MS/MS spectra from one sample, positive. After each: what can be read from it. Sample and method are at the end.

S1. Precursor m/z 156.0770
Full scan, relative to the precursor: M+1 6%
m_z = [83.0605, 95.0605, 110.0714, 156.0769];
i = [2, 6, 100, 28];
ann = ["", "C5H7N2+", "C5H8N3+ histidine immonium", "C6H10N3O2+ (precursor)"]
-> Best structure, with high confidence: histidine, NC(Cc1c[nH]cn1)C(=O)O (C6H9N3O2, [M+H]+). Retention 9.4 min. CE 30.
Chance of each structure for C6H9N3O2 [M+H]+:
histidine, NC(Cc1c[nH]cn1)C(=O)O, p=0.95
other, p=0.05

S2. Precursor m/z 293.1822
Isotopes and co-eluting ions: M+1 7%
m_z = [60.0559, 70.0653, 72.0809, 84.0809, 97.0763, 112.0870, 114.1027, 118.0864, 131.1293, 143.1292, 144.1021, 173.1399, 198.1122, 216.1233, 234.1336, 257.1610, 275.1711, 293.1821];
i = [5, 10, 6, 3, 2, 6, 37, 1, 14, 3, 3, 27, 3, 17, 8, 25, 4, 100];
ann = ["", "C4H8N+", "C4H10N+", "C5H10N+", "C5H9N2+", "C5H10N3+", "C5H12N3+", "", "C5H15N4+", "C6H15N4+", "C7H14NO2+", "C7H17N4O+", "C10H16NO3+", "C10H18NO4+", "C10H20NO5+", "C11H21N4O3+", "C11H23N4O4+", "C11H25N4O5+ (precursor)"]
-> Likely formula C11H24N4O5 ([M+H]+, ion C11H25N4O5+). Class: Organooxygen compounds. Retention 9.5 min. CE 30.
Chance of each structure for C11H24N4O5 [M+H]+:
NC(N)=NCCCCNCC(=O)C(O)C(O)C(O)CO (in silico), p=0.10
NC(N)=NCCCCNC(C=O)C(O)C(O)C(O)CO (in silico), p=0.05
NC(N)=NCCCCNCC1(O)OCC(O)C(O)C1O (in silico), p=0.03
other, p=0.82

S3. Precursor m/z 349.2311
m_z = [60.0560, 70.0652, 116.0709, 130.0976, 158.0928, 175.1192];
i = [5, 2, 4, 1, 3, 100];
ann = ["", "", "", "", "", "C6H15N4O2+"]
-> The ion is C12H29N8O4+. Retention 9.5 min. CE 30.

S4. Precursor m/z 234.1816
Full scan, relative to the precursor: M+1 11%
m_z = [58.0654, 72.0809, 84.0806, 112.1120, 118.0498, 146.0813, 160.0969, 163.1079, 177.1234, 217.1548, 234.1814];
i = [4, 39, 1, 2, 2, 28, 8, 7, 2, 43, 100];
ann = ["C3H8N+", "C4H10N+", "C5H10N+", "C7H14N+", "C4H8NO3+", "C6H12NO3+", "C7H14NO3+", "C6H15N2O3+", "C7H17N2O3+", "C10H21N2O3+", "C10H24N3O3+ (precursor)"]
-> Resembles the [M+H]+ spectrum of 3-hydroxypropionyl spermidine (NCCCNCCCCNC(=O)CCO, m/z 218.1863); the precursor differs by +O. Ion C10H24N3O3+, neutral C10H23N3O3. Most simply an extra oxygen (hydroxylated or oxidized form), position undetermined. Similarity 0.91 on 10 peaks. Retention 9.4 min. CE 30.

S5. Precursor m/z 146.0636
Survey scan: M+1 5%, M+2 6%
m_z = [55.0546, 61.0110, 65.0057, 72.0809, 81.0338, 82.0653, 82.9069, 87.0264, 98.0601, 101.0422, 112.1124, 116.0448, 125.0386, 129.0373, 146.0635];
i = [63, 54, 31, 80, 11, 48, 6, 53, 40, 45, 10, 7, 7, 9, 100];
ann = ["C4H7+", "C2H5S+", "CH5OS+", "C4H10N+", "C5H5O+", "C5H8N+", "", "C4H7S+", "C5H8NO+", "C5H9S+", "", "", "", "C6H9OS+", "C6H12NOS+ (precursor)"]
-> The ion is C6H12NOS+. Class: Sulfoxides. Retention 9.4 min. CE 30.

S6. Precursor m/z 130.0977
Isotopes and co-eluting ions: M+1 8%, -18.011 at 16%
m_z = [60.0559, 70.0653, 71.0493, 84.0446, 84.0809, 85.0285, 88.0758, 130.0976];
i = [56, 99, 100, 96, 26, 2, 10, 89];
ann = ["", "C4H8N+", "C4H7O+", "C4H6NO+", "", "", "C4H10NO+", "C5H12N3O+ (precursor)"]
-> The ion is C5H12N3O+. Possibly formed in the source. Retention 9.5 min. CE 30.

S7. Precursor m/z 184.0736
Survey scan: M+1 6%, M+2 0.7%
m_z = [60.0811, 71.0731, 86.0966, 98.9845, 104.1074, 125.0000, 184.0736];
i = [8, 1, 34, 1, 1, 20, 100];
ann = ["C3H10N+", "", "C5H12N+", "", "", "C2H6O4P+", "C5H15NO4P+ (precursor)"]
-> The ion is C5H15NO4P+. Retention 9.5 min. CE 30.

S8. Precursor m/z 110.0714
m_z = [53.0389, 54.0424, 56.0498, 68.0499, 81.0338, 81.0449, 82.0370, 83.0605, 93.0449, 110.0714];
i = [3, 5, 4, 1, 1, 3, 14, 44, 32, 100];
ann = ["C4H5+", "", "C3H6N+", "", "", "C4H5N2+", "", "C4H7N2+", "C5H5N2+", "C5H8N3+ (precursor)"]
-> The ion is C5H8N3+. Possibly formed in the source. Retention 9.4 min. CE 30.

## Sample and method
Sample origin: Arabidopsis thaliana
MS platform: Thermo Q Exactive HF hybrid Orbitrap
Sample metadata: method: HILIC amide, positive mode; material: plant tissue
Data set: Arabidopsis Nit1 knockout metabolomics
Repository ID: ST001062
